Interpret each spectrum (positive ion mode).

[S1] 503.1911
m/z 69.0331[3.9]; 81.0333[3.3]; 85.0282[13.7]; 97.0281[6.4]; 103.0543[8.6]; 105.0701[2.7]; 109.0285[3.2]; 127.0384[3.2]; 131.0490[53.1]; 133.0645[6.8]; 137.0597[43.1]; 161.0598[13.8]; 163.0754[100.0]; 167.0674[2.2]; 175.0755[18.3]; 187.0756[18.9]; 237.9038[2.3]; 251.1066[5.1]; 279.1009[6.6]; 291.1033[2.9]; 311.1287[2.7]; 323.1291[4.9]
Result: Ion formula C26H31O10+; adduct and structure open. (p = 0.99). It comes off at 4.2 min.
Annotated peaks: m/z 85.0282 C4H5O2+; m/z 97.0281 C5H5O2+; m/z 103.0543 C8H7+; m/z 131.0490 C9H7O+; m/z 133.0645 C9H9O+; m/z 137.0597 C8H9O2+; m/z 161.0598 C10H9O2+; m/z 163.0754 C10H11O2+; m/z 175.0755 C11H11O2+; m/z 187.0756 C12H11O2+; m/z 251.1066 C17H15O2+; m/z 279.1009 C18H15O3+

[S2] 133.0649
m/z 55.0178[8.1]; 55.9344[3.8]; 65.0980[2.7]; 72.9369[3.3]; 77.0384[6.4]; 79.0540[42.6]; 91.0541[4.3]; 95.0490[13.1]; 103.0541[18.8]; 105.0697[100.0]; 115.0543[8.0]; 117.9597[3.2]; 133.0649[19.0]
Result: Ion formula C9H9O+; adduct and structure open. (p = 1.00). It comes off at 4.3 min.
Annotated peaks: m/z 55.0178 C3H3O+ loss of C6H6; m/z 77.0384 C6H5+ loss of C3H4O; m/z 79.0540 C6H7+ loss of C3H2O; m/z 91.0541 C7H7+ loss of C2H2O; m/z 95.0490 C6H7O+ loss of C3H2; m/z 103.0541 C8H7+ loss of CH2O; m/z 105.0697 C8H9+ loss of CO; m/z 115.0543 C9H7+ loss of H2O; m/z 133.0649 C9H9O+ (precursor)

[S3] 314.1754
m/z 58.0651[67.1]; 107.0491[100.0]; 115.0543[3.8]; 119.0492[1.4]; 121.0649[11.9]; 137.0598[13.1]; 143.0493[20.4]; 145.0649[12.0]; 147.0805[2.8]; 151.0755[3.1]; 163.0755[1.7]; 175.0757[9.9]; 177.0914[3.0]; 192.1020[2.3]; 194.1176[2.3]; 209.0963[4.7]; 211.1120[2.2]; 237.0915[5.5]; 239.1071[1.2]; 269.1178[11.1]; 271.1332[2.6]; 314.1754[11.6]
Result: [M]+ of C19H24NO3: Lotusine, COc1cc2c(cc1O)CC[N+](C)(C)C2Cc1ccc(O)cc1, or an isomer much like it. Class: Isoquinolines and derivatives. (p = 0.93). It comes off at 4.3 min.
Annotated peaks: m/z 58.0651 C3H8N+; m/z 107.0491 C7H7O+; m/z 121.0649 C8H9O+ loss of C11H15NO2; m/z 137.0598 C8H9O2+ loss of C11H15NO; m/z 143.0493 C10H7O+ loss of C9H17NO2; m/z 145.0649 C10H9O+ loss of C9H15NO2; m/z 175.0757 C11H11O2+ loss of C8H13NO; m/z 209.0963 C15H13O+ loss of C4H11NO2; m/z 237.0915 C16H13O2+ loss of C3H11NO; m/z 269.1178 C17H17O3+ loss of C2H7N; m/z 314.1754 C19H24NO3+ (precursor)
Structure candidates, most likely first: 0.27 Lotusine, COc1cc2c(cc1O)CC[N+](C)(C)C2Cc1ccc(O)cc1 as [M]+; 0.12 Magnocurarine, COc1cc2c(cc1O)C(Cc1ccc([O-])cc1)[N+](C)(C)CC2 as [M]+; 0.08 Oblongine, COc1ccc2c(c1O)C(Cc1ccc(O)cc1)[N+](C)(C)CC2 as [M]+; 0.53 none of these

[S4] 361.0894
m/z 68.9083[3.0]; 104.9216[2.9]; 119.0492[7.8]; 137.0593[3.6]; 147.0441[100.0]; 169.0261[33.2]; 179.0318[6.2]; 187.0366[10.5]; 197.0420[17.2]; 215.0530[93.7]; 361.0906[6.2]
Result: Level 3: C16H18O8 | [M+Na]+ | 1,3,4-trihydroxy-5-[(E)-3-(4-hydroxyphenyl)prop-2-enoyl]oxycyclohexane-1-carboxylic acid or isomer | O=C(C=Cc1ccc(O)cc1)OC1CC(O)(C(=O)O)CC(O)C1O. It comes off at 4.3 min.
Annotated peaks: m/z 119.0492 C8H7O+; m/z 147.0441 C9H7O2+; m/z 169.0261 C9H6NaO2+ loss of C7H12O6; m/z 179.0318 C7H8NaO4+ loss of C9H10O4; m/z 187.0366 C9H8NaO3+ loss of C7H10O5; m/z 197.0420 C7H10NaO5+ loss of C9H8O3; m/z 215.0530 C7H12NaO6+ loss of C9H6O2; m/z 361.0906 C16H18NaO8+ (precursor)

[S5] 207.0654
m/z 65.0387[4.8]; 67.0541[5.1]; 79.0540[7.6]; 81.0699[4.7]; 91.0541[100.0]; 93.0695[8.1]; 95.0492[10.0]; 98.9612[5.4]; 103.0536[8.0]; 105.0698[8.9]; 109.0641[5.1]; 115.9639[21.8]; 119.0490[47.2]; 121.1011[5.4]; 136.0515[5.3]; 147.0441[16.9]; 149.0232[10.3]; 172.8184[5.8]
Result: Ion formula C11H11O4+; adduct and structure open. Class: Cinnamic acids and derivatives. (p = 1.00). It comes off at 4.3 min.
Annotated peaks: m/z 65.0387 C5H5+ loss of C6H6O4; m/z 67.0541 C5H7+ loss of C6H4O4; m/z 79.0540 C6H7+ loss of C5H4O4; m/z 91.0541 C7H7+ loss of C4H4O4; m/z 93.0695 C7H9+ loss of C4H2O4; m/z 95.0492 C6H7O+ loss of C5H4O3; m/z 103.0536 C8H7+ loss of C3H4O4; m/z 105.0698 C8H9+ loss of C3H2O4; m/z 109.0641 C7H9O+ loss of C4H2O3; m/z 119.0490 C8H7O+ loss of C3H4O3; m/z 147.0441 C9H7O2+ loss of C2H4O2; m/z 149.0232 C8H5O3+ loss of C3H6O

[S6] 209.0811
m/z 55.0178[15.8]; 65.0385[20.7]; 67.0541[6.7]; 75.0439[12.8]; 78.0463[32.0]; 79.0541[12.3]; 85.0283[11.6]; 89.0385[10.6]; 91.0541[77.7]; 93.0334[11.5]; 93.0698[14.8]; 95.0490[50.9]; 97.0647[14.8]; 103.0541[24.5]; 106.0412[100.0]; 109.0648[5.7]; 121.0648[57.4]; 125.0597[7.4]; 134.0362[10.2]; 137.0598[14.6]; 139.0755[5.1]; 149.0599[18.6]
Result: Ion formula C11H13O4+; adduct and structure open. (p = 1.00). It comes off at 4.4 min.
Annotated peaks: m/z 55.0178 C3H3O+ loss of C8H10O3; m/z 65.0385 C5H5+ loss of C6H8O4; m/z 67.0541 C5H7+ loss of C6H6O4; m/z 75.0439 C3H7O2+ loss of C8H6O2; m/z 78.0463 C6H6+•; m/z 79.0541 C6H7+ loss of C5H6O4; m/z 85.0283 C4H5O2+ loss of C7H8O2; m/z 89.0385 C7H5+ loss of C4H8O4; m/z 91.0541 C7H7+ loss of C4H6O4; m/z 93.0334 C6H5O+ loss of C5H8O3; m/z 93.0698 C7H9+ loss of C4H4O4; m/z 95.0490 C6H7O+ loss of C5H6O3; m/z 97.0647 C6H9O+ loss of C5H4O3; m/z 103.0541 C8H7+ loss of C3H6O4; m/z 106.0412 C7H6O+•; m/z 109.0648 C7H9O+ loss of C4H4O3; m/z 121.0648 C8H9O+ loss of C3H4O3; m/z 125.0597 C7H9O2+ loss of C4H4O2; m/z 134.0362 C8H6O2+•; m/z 137.0598 C8H9O2+ loss of C3H4O2; m/z 139.0755 C8H11O2+ loss of C3H2O2; m/z 149.0599 C9H9O2+ loss of C2H4O2

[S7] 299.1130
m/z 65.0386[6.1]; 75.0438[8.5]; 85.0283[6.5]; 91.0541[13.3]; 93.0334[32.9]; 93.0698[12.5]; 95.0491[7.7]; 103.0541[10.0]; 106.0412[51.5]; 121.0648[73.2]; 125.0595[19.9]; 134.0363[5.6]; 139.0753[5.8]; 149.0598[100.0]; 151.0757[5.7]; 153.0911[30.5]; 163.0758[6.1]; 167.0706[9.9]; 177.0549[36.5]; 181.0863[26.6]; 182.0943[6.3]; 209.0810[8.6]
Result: Ion C14H19O7+, likely [M+H]+ of C14H18O7; structure open. (p = 0.96). It comes off at 4.4 min.
Annotated peaks: m/z 65.0386 C5H5+; m/z 75.0438 C3H7O2+; m/z 85.0283 C4H5O2+; m/z 91.0541 C7H7+; m/z 93.0334 C6H5O+; m/z 93.0698 C7H9+; m/z 95.0491 C6H7O+; m/z 103.0541 C8H7+ loss of C6H12O7; m/z 106.0412 C7H6O+•; m/z 121.0648 C8H9O+ loss of C6H10O6; m/z 125.0595 C7H9O2+ loss of C7H10O5; m/z 139.0753 C8H11O2+ loss of C6H8O5; m/z 149.0598 C9H9O2+ loss of C5H10O5; m/z 151.0757 C9H11O2+ loss of C5H8O5; m/z 153.0911 C9H13O2+ loss of C5H6O5; m/z 163.0758 C10H11O2+ loss of C4H8O5; m/z 167.0706 C9H11O3+ loss of C5H8O4; m/z 177.0549 C10H9O3+ loss of C4H10O4; m/z 181.0863 C10H13O3+ loss of C4H6O4; m/z 209.0810 C11H13O4+ loss of C3H6O3

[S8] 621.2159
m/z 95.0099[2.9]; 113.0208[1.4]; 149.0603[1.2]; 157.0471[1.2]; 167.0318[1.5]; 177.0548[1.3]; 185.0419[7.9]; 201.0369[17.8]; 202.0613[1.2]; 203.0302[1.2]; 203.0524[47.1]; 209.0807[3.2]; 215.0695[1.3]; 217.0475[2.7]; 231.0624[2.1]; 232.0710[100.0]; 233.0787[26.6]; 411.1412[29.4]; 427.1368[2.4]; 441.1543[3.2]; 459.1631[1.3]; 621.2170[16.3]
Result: Ion C28H38NaO14+, likely [M+Na]+ of C28H38O14; structure open. (p = 1.00). It comes off at 4.4 min.
Annotated peaks: m/z 185.0419 C6H10NaO5+; m/z 201.0369 C6H10NaO6+; m/z 203.0524 C6H12NaO6+; m/z 232.0710 C11H13NaO4+•; m/z 233.0787 C11H14NaO4+; m/z 411.1412 C21H24NaO7+; m/z 621.2170 C28H38NaO14+ (precursor)
Structure candidates for C28H38O14 [M+Na]+, most likely first: 0.49 COc1cc(C(OC2OC(CO)C(O)C(O)C2O)C(CO)Oc2c(OC)cc(C=CCO)cc2OC)cc(OC)c1O; 0.10 COc1cc(C(O)C(COC2OC(CO)C(O)C(O)C2O)Oc2c(OC)cc(CC=CO)cc2OC)cc(OC)c1O; 0.04 COc1cc(C(O)C(COC2C(O)OC(CO)C(O)C2O)Oc2c(OC)cc(C=CCO)cc2OC)cc(OC)c1O; 0.37 none of these

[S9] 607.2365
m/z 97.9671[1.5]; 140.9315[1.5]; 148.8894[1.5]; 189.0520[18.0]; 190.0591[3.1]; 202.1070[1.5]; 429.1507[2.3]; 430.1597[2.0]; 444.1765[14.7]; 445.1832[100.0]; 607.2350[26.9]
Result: Ion C28H40NaO13+, likely [M+Na]+ of C28H40O13; structure open. Class: Lignan glycosides. (p = 0.96). It comes off at 4.4 min.
Annotated peaks: m/z 189.0520 C9H10NaO3+; m/z 444.1765 C22H29NaO8+•; m/z 445.1832 C22H30NaO8+ loss of C6H10O5; m/z 607.2350 C28H40NaO13+ (precursor)
Structure candidates for C28H40O13 [M+Na]+, most likely first: 0.45 COc1cc(CC(CO)C(CO)Cc2cc(OC)c(OC3OC(CO)C(O)C(O)C3O)c(OC)c2)cc(OC)c1O; 0.04 COCC(Cc1cc(OC)c(O)c(OC)c1)C(COC1OC(CO)C(O)C(O)C1O)Cc1cc(O)c(O)c(OC)c1; 0.03 COc1cc(CC(CO)C(COC2OC(CO)C(O)C(O)C2O)Cc2cc(OC)c(O)c(OC)c2)cc(OC)c1O; 0.48 none of these

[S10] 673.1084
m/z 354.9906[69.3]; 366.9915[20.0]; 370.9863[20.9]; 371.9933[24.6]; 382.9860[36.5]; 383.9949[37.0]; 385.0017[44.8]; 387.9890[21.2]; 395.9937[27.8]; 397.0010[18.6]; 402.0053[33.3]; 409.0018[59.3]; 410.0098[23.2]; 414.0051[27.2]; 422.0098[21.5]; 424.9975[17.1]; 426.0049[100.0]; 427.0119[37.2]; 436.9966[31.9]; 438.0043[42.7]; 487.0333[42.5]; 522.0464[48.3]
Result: Not annotated. It comes off at 4.4 min.

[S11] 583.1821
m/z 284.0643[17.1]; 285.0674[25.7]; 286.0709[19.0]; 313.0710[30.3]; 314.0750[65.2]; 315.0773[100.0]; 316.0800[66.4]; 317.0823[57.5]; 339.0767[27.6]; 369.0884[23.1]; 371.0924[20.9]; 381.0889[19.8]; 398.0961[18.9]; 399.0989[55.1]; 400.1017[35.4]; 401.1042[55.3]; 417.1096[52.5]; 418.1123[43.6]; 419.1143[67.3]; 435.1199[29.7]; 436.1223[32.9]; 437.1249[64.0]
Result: Not annotated. It comes off at 4.5 min.

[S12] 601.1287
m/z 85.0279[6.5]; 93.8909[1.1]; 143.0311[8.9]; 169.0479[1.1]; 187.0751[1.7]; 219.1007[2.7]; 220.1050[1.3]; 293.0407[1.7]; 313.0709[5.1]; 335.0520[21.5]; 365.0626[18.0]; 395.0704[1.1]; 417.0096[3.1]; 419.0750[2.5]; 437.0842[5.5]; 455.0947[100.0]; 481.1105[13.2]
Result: No confident match or formula. It comes off at 4.5 min.

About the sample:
Source: Piper
Instrument: Orbitrap ID-X
Preparation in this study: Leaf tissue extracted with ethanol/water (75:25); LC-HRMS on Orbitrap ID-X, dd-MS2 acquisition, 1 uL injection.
Study design: Twenty-seven Piper species were profiled by untargeted LC-HRMS to survey their chemistry, especially alkaloids. Leaf extracts were analysed in data-dependent acquisition mode. Each run is a different species.
Method: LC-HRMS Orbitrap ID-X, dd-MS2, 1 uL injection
Extract: ethanol/water 75:25
Material: leaf
Dataset: Piper Plants LC-HRMS Screening
